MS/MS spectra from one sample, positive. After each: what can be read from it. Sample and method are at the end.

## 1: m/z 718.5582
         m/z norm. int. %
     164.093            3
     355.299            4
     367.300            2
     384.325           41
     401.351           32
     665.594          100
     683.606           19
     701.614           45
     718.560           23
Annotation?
No annotation. Elutes at 12.2 min.

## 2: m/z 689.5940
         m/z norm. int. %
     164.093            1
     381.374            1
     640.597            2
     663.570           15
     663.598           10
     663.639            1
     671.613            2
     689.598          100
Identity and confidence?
No annotation. Elutes at 11.8 min.

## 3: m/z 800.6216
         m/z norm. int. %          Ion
     100.113            5    C6H14N+
     184.075           13  C12H10NO+
     339.287          100  C21H39O3+
     384.323           19
     401.329            7  C23H45O5+
     401.355           16
     603.531           62 C39H71O4+ loss of C6H15NO6
     621.534           12 C35H73O8+ loss of C10H13NO2
     665.566           25
     665.592           71
     683.599           13
     683.642            9
     701.611           49
     800.613           66
What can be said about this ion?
Level 4: C45H86NO10+. Elutes at 11.5 min.

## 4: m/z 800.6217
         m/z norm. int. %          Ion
     184.074           28
     339.288           58  C21H39O3+
     384.329           11  C26H42NO+
     401.354           16
     523.468            5
     603.535           57 C39H71O4+ loss of C6H15NO6
     603.585            4 C44H75+ loss of CH11NO10
     621.550           21 C39H73O5+ loss of C6H13NO5
     665.604           54 C42H81O5+ loss of C3H5NO5
     665.661            4
     683.620            9 C42H83O6+ loss of C3H3NO4
     701.611           22
     701.638           10
     800.611          100
Best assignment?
Level 4: C45H86NO10+. Elutes at 11.5 min.

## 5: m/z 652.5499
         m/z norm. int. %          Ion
      85.106            3
      95.087            3
     163.149            6    C12H19+
     183.172            3
     409.350            6
     435.345           22  C27H47O4+
     435.366            4
     437.360          100  C27H49O4+
     463.378           12 C29H51O4+ loss of C10H23NO2
     465.393            6 C29H53O4+ loss of C10H21NO2
     634.575           14
     635.509            3
     641.492            5
     641.528            8
What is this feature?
triacylglycerol; TG 36:2; C39H70O6; [M+NH4]+. Elutes at 11.5 min.

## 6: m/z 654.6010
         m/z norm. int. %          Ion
     107.049           12     C7H7O+
     119.053            5
     133.066            5     C9H9O+
     163.078           15
     261.098            8
     262.255           21   C18H32N+
     280.262           26  C18H34NO+
     298.277           16 C18H36NO2+
     360.328            4
     618.588           38 C40H76NO3+ loss of 2 H2O
     636.594          100 C40H78NO4+ loss of H2O
     636.629            6
     654.608           95 C40H80NO5+ (precursor)
Identity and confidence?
Likely formula C40H79NO5 ([M+H]+, ion C40H80NO5+). (p = 0.96). Elutes at 12.2 min.

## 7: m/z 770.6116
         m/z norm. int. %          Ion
     286.273           10 C17H36NO2+
     287.273           10    C21H35+
     304.299           42   C21H38N+
     322.307            7
     382.324            8
     382.394            6
     572.550           29
     590.547           52 C38H72NO3+ loss of C6H12O6
     608.558           12 C38H74NO4+ loss of C6H10O5
     681.682            8
     752.570           21
     752.607          100 C44H82NO8+ loss of H2O
     752.683            7
     770.611           15 C44H84NO9+ (precursor)
What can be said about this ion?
Likely formula C44H83NO9 ([M+H]+, ion C44H84NO9+). (p = 0.92). Elutes at 11.4 min.

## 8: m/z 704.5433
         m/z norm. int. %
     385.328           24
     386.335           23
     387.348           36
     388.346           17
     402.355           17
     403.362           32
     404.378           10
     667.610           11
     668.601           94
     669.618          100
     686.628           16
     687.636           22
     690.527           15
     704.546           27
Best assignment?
Not annotated. Elutes at 11.8 min.

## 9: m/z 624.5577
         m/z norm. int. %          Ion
      95.090            7
     325.264            5
     325.275           23  C20H37O3+
     334.352            2
     337.281            4
     339.289           37  C21H39O3+
     589.517          100 C38H69O4+ loss of H2O + NH3
     606.557            6
     606.573           17
     606.604           32
     607.484            6
     624.560            9 C38H74NO5+ (precursor)
Annotation?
Lipid: DG 17:1_18:1 (C38H70O5, [M+NH4]+). Elutes at 11.7 min.

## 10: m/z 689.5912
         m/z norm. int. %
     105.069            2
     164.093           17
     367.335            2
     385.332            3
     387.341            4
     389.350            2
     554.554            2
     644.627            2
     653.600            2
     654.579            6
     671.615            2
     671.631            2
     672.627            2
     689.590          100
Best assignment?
Not annotated. Elutes at 11.8 min.

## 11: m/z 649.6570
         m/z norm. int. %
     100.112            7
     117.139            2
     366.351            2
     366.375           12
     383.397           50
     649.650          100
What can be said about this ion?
No confident match or formula. Elutes at 12.4 min.

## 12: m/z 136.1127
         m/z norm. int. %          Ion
      65.041           28
      68.980            6
      77.040           20 C6H5+ loss of C3H9N
      79.056           16 C6H7+ loss of C3H7N
      91.055           96 C7H7+ loss of C2H7N
      92.052            5
      93.058            7
      93.069            4 C7H9+ loss of C2H5N
     106.067           17
     109.011           22
     119.047            4
     120.082           42 C8H10N+ loss of CH4
     121.088          100
     136.113           54 C9H14N+ (precursor)
What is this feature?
Composition C9H14N+; not identified further. (p = 1.00). Elutes at 12.5 min.

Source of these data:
Source given for the study: unidentified soil organisms
Instrument: TripleTOF 5600
Run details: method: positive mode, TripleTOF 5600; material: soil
Dataset: Nitrogen deposition soil samples
Keywords: untargeted soil metabolomics
MassIVE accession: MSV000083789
